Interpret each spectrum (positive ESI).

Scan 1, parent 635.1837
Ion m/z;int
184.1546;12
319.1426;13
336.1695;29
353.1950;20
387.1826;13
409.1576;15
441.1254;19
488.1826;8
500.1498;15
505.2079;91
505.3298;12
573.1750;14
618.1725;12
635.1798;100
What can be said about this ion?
Precursor ion composition C26H26F3N8O8+; no structure assigned. RT 35 s.
Peak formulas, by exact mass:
  635.1798 = C26H26F3N8O8+ precursor
  573.1750 = C25H25F2N7O7+•
  184.1546 = C8H18N5+

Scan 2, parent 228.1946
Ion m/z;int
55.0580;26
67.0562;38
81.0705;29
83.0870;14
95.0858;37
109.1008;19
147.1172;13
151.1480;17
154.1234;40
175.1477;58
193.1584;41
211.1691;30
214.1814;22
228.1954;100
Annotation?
Composition C13H26NO2+; not identified further. Class: Fatty Acyls. (p = 1.00). RT 37 s.
Peak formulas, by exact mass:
  228.1954 = C13H26NO2+ precursor
  214.1814 = C12H24NO2+ loss of CH2
  211.1691 = C13H23O2+ loss of NH3
  193.1584 = C13H21O+ loss of H2O + NH3
  175.1477 = C13H19+ loss of 2 H2O + NH3
  154.1234 = C9H16NO+ loss of C4H10O
  151.1480 = C11H19+ loss of C2H7NO2
  147.1172 = C11H15+ loss of C2H11NO2
  109.1008 = C8H13+ loss of C5H13NO2
  95.0858 = C7H11+ loss of C6H15NO2
  81.0705 = C6H9+ loss of C7H17NO2

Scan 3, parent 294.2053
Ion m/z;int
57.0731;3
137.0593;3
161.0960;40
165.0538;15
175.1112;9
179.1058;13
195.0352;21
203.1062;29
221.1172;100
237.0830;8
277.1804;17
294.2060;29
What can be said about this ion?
Composition C17H28NO3+; not identified further. (p = 1.00). RT 55 s.
Peak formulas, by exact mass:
  294.2060 = C17H28NO3+ precursor
  277.1804 = C17H25O3+ loss of NH3
  221.1172 = C13H17O3+ loss of C4H11N
  179.1058 = C11H15O2+ loss of C6H13NO
  175.1112 = C12H15O+ loss of C5H13NO2
  165.0538 = C9H9O3+ loss of C8H19N
  161.0960 = C11H13O+ loss of C6H15NO2

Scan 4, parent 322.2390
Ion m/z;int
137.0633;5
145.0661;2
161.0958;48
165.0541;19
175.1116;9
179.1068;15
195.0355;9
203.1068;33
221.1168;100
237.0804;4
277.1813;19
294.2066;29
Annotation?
Composition C19H32NO3+; not identified further. (p = 0.99). RT 55 s.
Peak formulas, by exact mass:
  294.2066 = C17H28NO3+ loss of C2H4
  277.1813 = C17H25O3+ loss of C2H7N
  221.1168 = C13H17O3+ loss of C6H15N
  179.1068 = C11H15O2+ loss of C8H17NO
  175.1116 = C12H15O+ loss of C7H17NO2
  165.0541 = C9H9O3+ loss of C10H23N
  161.0958 = C11H13O+ loss of C8H19NO2

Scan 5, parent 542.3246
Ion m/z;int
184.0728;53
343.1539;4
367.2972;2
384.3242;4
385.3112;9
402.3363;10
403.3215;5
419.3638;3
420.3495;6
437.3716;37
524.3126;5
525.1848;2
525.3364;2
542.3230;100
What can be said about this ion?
Level 3: LPC 20:5 | C28H48NO7P | [M+H]+. RT 61 s.
Peak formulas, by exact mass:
  542.3230 = C28H49NO7P+ precursor
  524.3126 = C28H47NO6P+ loss of H2O
  420.3495 = C26H46NO3+ loss of C2H3O4P
  403.3215 = C26H43O3+ loss of C2H6NO4P
  402.3363 = C26H44NO2+ loss of C2H5O5P
  385.3112 = C26H41O2+ loss of C2H8NO5P
  184.0728 = C5H15NO4P+

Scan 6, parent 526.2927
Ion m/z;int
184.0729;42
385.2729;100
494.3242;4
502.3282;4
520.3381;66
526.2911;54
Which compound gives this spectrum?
Composition C27H45NO7P+; not identified further. Class: Glycerophospholipids. (p = 1.00). RT 73 s.
Peak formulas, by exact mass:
  526.2911 = C27H45NO7P+ precursor
  385.2729 = C25H37O3+ loss of C2H8NO4P
  184.0729 = C5H15NO4P+

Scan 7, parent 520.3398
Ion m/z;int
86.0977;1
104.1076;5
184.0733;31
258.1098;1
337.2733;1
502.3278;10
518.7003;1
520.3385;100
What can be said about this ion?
Level 3: LPC 18:2 | C26H50NO7P | [M+H]+. The chain is known only by its carbons and double bonds. RT 81 s.
Peak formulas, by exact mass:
  520.3385 = C26H51NO7P+ precursor
  502.3278 = C26H49NO6P+ loss of H2O
  184.0733 = C5H15NO4P+
  104.1076 = C5H14NO+

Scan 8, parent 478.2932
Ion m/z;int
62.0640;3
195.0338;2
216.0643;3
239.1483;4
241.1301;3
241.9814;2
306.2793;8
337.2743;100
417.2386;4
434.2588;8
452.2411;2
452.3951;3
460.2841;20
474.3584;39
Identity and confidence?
LPE 18:2, C23H44NO7P, [M+H]+; lysophosphatidylethanolamine by its class-specific fragments. RT 85 s.
Peak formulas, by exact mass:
  460.2841 = C23H43NO6P+ loss of H2O
  417.2386 = C21H38O6P+ loss of C2H7NO
  337.2743 = C21H37O3+ loss of C2H8NO4P
  306.2793 = C20H36NO+ loss of C3H9O6P

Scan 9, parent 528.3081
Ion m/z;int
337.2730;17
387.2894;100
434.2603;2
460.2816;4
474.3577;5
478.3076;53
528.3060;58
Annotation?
Lipid: LPE 22:5 (C27H46NO7P, [M+H]+). Double-bond position and branching are not determined. RT 85 s.
Peak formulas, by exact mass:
  528.3060 = C27H47NO7P+ precursor
  387.2894 = C25H39O3+ loss of C2H8NO4P
  337.2730 = C21H37O3+ loss of C6H10NO4P

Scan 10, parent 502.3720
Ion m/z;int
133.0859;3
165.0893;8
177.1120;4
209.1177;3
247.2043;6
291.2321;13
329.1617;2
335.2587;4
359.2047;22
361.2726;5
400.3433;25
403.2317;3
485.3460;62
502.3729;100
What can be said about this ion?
Composition C27H52NO7+; not identified further. Class: Benzene and substituted derivatives. (p = 0.90). RT 90 s.
Peak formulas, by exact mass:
  502.3729 = C27H52NO7+ precursor
  485.3460 = C27H49O7+ loss of NH3
  400.3433 = C23H46NO4+ loss of C4H6O3
  359.2047 = C18H31O7+ loss of C9H21N
  247.2043 = C17H27O+
  209.1177 = C12H17O3+

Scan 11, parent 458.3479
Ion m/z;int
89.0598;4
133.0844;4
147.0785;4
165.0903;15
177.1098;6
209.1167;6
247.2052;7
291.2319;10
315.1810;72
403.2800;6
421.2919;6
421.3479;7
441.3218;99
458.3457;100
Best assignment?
C25H48NO6+; most likely C25H44O6 as [M+NH4]+. No structure assigned. Class: Benzene and substituted derivatives. (p = 0.97). RT 92 s.
Ranked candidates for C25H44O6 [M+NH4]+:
  50% CCCCCCC(C)(C)c1ccc(OCCOCCOCCOCCOCCO)cc1
  6% CCCCCCCCCc1ccc(OCCOCCOCCOCCOCCO)cc1
  4% CCC(C)CCC(CC)c1ccc(OCCOCCOCCOCCOCCO)cc1
  4% CCCCCC(C)(CC)c1ccc(OCCOCCOCCOCCOCCO)cc1
  36% something else
Peak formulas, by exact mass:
  458.3457 = C25H48NO6+ precursor
  441.3218 = C25H45O6+ loss of NH3
  315.1810 = C16H27O6+ loss of C9H21N
  247.2052 = C17H27O+
  209.1167 = C12H17O3+
  165.0903 = C10H13O2+

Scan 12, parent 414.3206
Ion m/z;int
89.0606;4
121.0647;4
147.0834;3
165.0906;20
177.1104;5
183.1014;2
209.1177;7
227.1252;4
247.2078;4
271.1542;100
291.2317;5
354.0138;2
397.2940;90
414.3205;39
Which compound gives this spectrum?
C23H44NO5+; most likely C23H40O5 as [M+NH4]+. No structure assigned. (p = 0.93). RT 94 s.
Ranked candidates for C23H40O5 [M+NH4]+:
  30% CCCCCCC(C)(C)c1ccc(OCCOCCOCCOCCO)cc1
  70% something else
Peak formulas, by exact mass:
  414.3205 = C23H44NO5+ precursor
  397.2940 = C23H41O5+ loss of NH3
  271.1542 = C14H23O5+ loss of C9H21N
  209.1177 = C12H17O3+
  165.0906 = C10H13O2+
  121.0647 = C8H9O+

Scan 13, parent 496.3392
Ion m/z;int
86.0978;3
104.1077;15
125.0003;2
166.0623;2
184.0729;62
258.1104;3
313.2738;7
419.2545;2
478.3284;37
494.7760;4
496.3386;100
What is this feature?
LPC 16:0, C24H50NO7P, [M+H]+; lysophosphatidylcholine by its class-specific fragments. RT 99 s.
Peak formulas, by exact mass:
  496.3386 = C24H51NO7P+ precursor
  478.3284 = C24H49NO6P+ loss of H2O
  313.2738 = C19H37O3+ loss of C5H14NO4P
  258.1104 = C8H21NO6P+
  184.0729 = C5H15NO4P+
  104.1077 = C5H14NO+

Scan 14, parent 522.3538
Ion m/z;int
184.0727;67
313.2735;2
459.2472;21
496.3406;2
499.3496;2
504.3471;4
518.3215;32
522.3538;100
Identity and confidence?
Composition C26H53NO7P+; not identified further. Class: Glycerophospholipids. (p = 1.00). RT 100 s.
Peak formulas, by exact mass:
  522.3538 = C26H53NO7P+ precursor
  504.3471 = C26H51NO6P+ loss of H2O
  184.0727 = C5H15NO4P+

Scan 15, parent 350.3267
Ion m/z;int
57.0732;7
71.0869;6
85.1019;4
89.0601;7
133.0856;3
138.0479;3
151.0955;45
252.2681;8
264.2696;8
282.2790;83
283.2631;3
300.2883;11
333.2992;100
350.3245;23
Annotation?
Composition C19H44NO4+; not identified further. (p = 1.00). RT 112 s.
Peak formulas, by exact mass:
  350.3245 = C19H44NO4+ precursor
  333.2992 = C19H41O4+ loss of NH3
  300.2883 = C18H38NO2+ loss of CH6O2
  282.2790 = C18H36NO+ loss of CH8O3
  264.2696 = C18H34N+ loss of CH10O4
  252.2681 = C17H34N+ loss of C2H10O4
  151.0955 = C6H15O4+ loss of C13H29N

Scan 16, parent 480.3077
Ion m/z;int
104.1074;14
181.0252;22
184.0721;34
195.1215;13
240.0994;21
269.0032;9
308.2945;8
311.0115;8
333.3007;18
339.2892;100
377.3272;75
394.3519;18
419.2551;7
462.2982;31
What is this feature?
Composition C23H47NO7P+; not identified further. Class: Glycerophospholipids. (p = 1.00). RT 113 s.
Peak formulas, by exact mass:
  462.2982 = C23H45NO6P+ loss of H2O
  419.2551 = C21H40O6P+ loss of C2H7NO
  339.2892 = C21H39O3+ loss of C2H8NO4P
  333.3007 = C19H41O4+ loss of C4H6NO3P
  308.2945 = C20H38NO+ loss of C3H9O6P
  240.0994 = C8H19NO5P+
  184.0721 = C5H15NO4P+
  181.0252 = C5H10O5P+
  104.1074 = C5H14NO+

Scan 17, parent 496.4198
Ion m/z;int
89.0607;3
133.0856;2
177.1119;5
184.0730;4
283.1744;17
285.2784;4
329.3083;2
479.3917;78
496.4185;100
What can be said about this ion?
C26H58NO7+; most likely C26H54O7 as [M+NH4]+. No structure assigned. Class: Organooxygen compounds. (p = 0.93). RT 156 s.
Ranked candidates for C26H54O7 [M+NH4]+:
  30% 3,6,9,12,15,18-Hexaoxadotriacontan-1-ol, CCCCCCCCCCCCCCOCCOCCOCCOCCOCCOCCO
  7% CCCCCCCCCCCCC(C)OCCOCCOCCOCCOCCOCCO (in silico)
  63% something else
Peak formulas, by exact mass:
  496.4185 = C26H58NO7+ precursor
  479.3917 = C26H55O7+ loss of NH3
  283.1744 = C12H27O7+

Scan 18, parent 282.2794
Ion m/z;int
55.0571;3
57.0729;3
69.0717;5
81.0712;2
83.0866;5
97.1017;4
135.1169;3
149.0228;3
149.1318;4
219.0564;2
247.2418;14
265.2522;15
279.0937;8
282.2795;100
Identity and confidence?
C18H36NO+; most likely C18H35NO as [M+H]+. No structure assigned. Class: Fatty Acyls. (p = 0.90). RT 162 s.
Peak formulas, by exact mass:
  282.2795 = C18H36NO+ precursor
  265.2522 = C18H33O+ loss of NH3
  247.2418 = C18H31+ loss of H2O + NH3
  149.1318 = C11H17+ loss of C7H19NO
  135.1169 = C10H15+ loss of C8H21NO
  97.1017 = C7H13+ loss of C11H23NO
  83.0866 = C6H11+ loss of C12H25NO

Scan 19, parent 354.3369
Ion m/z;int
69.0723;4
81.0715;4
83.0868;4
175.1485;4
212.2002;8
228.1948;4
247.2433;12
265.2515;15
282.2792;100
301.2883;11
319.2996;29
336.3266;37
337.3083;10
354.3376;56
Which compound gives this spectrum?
Composition C22H44NO2+; not identified further. (p = 0.99). RT 162 s.
Peak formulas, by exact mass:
  354.3376 = C22H44NO2+ precursor
  337.3083 = C22H41O2+ loss of NH3
  336.3266 = C22H42NO+ loss of H2O
  319.2996 = C22H39O+ loss of H2O + NH3
  301.2883 = C22H37+ loss of 2 H2O + NH3
  282.2792 = C18H36NO+ loss of C4H8O
  265.2515 = C18H33O+ loss of C4H11NO
  228.1948 = C13H26NO2+ loss of C9H18
  212.2002 = C13H26NO+ loss of C9H18O

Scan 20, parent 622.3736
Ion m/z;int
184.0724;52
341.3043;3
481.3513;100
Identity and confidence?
Composition C30H57NO10P+; not identified further. Class: Glycerophospholipids. (p = 0.99). RT 166 s.
Peak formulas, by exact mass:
  481.3513 = C28H49O6+ loss of C2H8NO4P
  184.0724 = C5H15NO4P+

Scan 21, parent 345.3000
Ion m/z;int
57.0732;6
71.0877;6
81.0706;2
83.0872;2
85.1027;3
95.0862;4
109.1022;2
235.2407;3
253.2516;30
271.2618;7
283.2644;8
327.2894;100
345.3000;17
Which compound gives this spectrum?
Composition C20H41O4+; not identified further. Class: Glycerolipids. (p = 1.00). RT 187 s.
Peak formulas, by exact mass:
  345.3000 = C20H41O4+ precursor
  327.2894 = C20H39O3+ loss of H2O
  283.2644 = C18H35O2+ loss of C2H6O2
  271.2618 = C17H35O2+ loss of C3H6O2
  253.2516 = C17H33O+ loss of C3H8O3

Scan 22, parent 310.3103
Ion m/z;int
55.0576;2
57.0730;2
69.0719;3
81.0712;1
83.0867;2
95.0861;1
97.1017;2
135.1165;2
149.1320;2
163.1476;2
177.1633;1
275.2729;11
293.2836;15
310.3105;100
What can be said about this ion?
Composition C20H40NO+; not identified further. Class: Fatty Acyls. (p = 0.99). RT 215 s.
Peak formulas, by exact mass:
  310.3105 = C20H40NO+ precursor
  293.2836 = C20H37O+ loss of NH3
  275.2729 = C20H35+ loss of H2O + NH3
  163.1476 = C12H19+ loss of C8H21NO
  149.1320 = C11H17+ loss of C9H23NO
  135.1165 = C10H15+ loss of C10H25NO
  97.1017 = C7H13+
  95.0861 = C7H11+
  83.0867 = C6H11+

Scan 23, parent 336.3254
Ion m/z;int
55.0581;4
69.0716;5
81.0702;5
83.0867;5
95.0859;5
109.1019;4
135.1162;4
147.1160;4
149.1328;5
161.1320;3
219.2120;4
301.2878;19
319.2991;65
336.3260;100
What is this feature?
Composition C22H42NO+; not identified further. (p = 1.00). RT 230 s.
Peak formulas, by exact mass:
  336.3260 = C22H42NO+ precursor
  319.2991 = C22H39O+ loss of NH3
  301.2878 = C22H37+ loss of H2O + NH3
  219.2120 = C16H27+ loss of C6H15NO
  161.1320 = C12H17+ loss of C10H25NO
  149.1328 = C11H17+ loss of C11H25NO
  147.1160 = C11H15+ loss of C11H27NO
  135.1162 = C10H15+
  109.1019 = C8H13+
  95.0859 = C7H11+
  83.0867 = C6H11+
  81.0702 = C6H9+

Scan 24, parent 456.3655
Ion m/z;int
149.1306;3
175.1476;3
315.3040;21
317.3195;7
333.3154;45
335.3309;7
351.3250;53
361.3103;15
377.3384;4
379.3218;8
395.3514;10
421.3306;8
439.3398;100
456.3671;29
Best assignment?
C26H50NO5+; most likely C26H46O5 as [M+NH4]+. No structure assigned. Class: Fatty Acyls. (p = 0.98). RT 236 s.
Ranked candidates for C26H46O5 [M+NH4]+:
  46% CCCCCCCCCCCCCCCCCC=C1CC(CO)(COC(C)=O)OC1=O
  54% something else
Peak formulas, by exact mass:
  456.3671 = C26H50NO5+ precursor
  439.3398 = C26H47O5+ loss of NH3
  421.3306 = C26H45O4+ loss of H2O + NH3
  395.3514 = C25H47O3+ loss of CH3NO2
  379.3218 = C24H43O3+ loss of C2H7NO2
  361.3103 = C24H41O2+ loss of C2H9NO3
  351.3250 = C23H43O2+ loss of C3H7NO3
  335.3309 = C23H43O+ loss of C3H7NO4
  333.3154 = C23H41O+ loss of C3H9NO4
  317.3195 = C23H41+ loss of C3H9NO5
  315.3040 = C23H39+ loss of C3H11NO5

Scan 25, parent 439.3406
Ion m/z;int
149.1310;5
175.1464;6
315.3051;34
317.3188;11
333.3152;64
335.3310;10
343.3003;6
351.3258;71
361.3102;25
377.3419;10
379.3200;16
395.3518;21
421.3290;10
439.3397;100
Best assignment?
Composition C26H47O5+; not identified further. (p = 0.93) May be an in-source fragment of scan 24. RT 238 s.
Peak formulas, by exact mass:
  439.3397 = C26H47O5+ precursor
  421.3290 = C26H45O4+ loss of H2O
  395.3518 = C25H47O3+ loss of CO2
  379.3200 = C24H43O3+ loss of C2H4O2
  377.3419 = C25H45O2+ loss of CH2O3
  361.3102 = C24H41O2+ loss of C2H6O3
  351.3258 = C23H43O2+ loss of C3H4O3
  343.3003 = C24H39O+ loss of C2H8O4
  335.3310 = C23H43O+ loss of C3H4O4
  333.3152 = C23H41O+ loss of C3H6O4
  317.3188 = C23H41+ loss of C3H6O5
  315.3051 = C23H39+ loss of C3H8O5

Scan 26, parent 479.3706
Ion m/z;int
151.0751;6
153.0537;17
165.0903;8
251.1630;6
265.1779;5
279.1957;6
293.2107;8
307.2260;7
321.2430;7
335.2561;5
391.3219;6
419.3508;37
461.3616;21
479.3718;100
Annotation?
Composition C29H51O5+; not identified further. (p = 0.93). RT 248 s.
Peak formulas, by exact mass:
  479.3718 = C29H51O5+ precursor
  461.3616 = C29H49O4+ loss of H2O
  419.3508 = C27H47O3+ loss of C2H4O2
  391.3219 = C25H43O3+ loss of C4H8O2
  335.2561 = C21H35O3+ loss of C8H16O2
  321.2430 = C20H33O3+ loss of C9H18O2
  307.2260 = C19H31O3+ loss of C10H20O2
  293.2107 = C18H29O3+ loss of C11H22O2
  279.1957 = C17H27O3+
  251.1630 = C15H23O3+
  165.0903 = C10H13O2+
  153.0537 = C8H9O3+
  151.0751 = C9H11O2+

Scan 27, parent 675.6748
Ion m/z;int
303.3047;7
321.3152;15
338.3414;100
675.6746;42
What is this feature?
Composition C44H87N2O2+; not identified further. Class: Fatty Acyls. (p = 0.98). RT 269 s.
Peak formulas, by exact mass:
  675.6746 = C44H87N2O2+ precursor
  338.3414 = C22H44NO+
  321.3152 = C22H41O+
  303.3047 = C22H39+

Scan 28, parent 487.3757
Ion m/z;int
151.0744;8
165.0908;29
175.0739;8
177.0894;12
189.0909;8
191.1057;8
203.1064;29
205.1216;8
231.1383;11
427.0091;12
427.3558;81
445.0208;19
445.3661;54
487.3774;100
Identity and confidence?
Composition C31H51O4+; not identified further. (p = 0.98). RT 286 s.
Peak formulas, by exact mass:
  487.3774 = C31H51O4+ precursor
  445.3661 = C29H49O3+ loss of C2H2O
  427.3558 = C29H47O2+ loss of C2H4O2
  231.1383 = C15H19O2+
  205.1216 = C13H17O2+
  203.1064 = C13H15O2+
  191.1057 = C12H15O2+
  189.0909 = C12H13O2+
  165.0908 = C10H13O2+
  151.0744 = C9H11O2+

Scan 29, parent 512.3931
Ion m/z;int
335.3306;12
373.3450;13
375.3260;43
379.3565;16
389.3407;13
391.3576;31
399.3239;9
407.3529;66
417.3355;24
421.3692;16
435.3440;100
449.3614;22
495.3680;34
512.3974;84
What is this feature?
C29H54NO6+; most likely C29H50O6 as [M+NH4]+. No structure assigned. (p = 0.95). RT 292 s.
Peak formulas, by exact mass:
  512.3974 = C29H54NO6+ precursor
  495.3680 = C29H51O6+ loss of NH3
  449.3614 = C28H49O4+ loss of CH5NO2
  435.3440 = C27H47O4+ loss of C2H7NO2
  421.3692 = C27H49O3+ loss of C2H5NO3
  417.3355 = C27H45O3+ loss of C2H9NO3
  407.3529 = C26H47O3+ loss of C3H7NO3
  399.3239 = C27H43O2+ loss of C2H11NO4
  391.3576 = C26H47O2+ loss of C3H7NO4
  389.3407 = C26H45O2+ loss of C3H9NO4
  379.3565 = C25H47O2+ loss of C4H7NO4
  375.3260 = C25H43O2+ loss of C4H11NO4
  373.3450 = C26H45O+ loss of C3H9NO5
  335.3306 = C23H43O+ loss of C6H11NO5

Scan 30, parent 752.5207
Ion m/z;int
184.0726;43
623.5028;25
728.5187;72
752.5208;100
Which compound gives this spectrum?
phosphatidylcholine; PC 34:5; C42H74NO8P; [M+H]+. Sum composition; the individual chains are not resolved. RT 310 s.
Peak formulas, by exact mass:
  752.5208 = C42H75NO8P+ precursor
  184.0726 = C5H15NO4P+

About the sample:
Organism or sample type: Rattus norvegicus
Preparation in this study: Lipid extraction from supraspinatus muscle.
Study design: Rats received bilateral rotator cuff tears of the supraspinatus muscle. Muscle lipidomes were profiled at 0, 10, 30 and 60 days after surgery to follow changes over time.
Run details: setting: left shoulder; time: 60 days after surgery; material: supraspinatus muscle; health: rotator cuff tear
Dataset: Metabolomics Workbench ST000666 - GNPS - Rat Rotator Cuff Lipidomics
Keywords: Metabolomics Workbench, ST000666, MS analysis
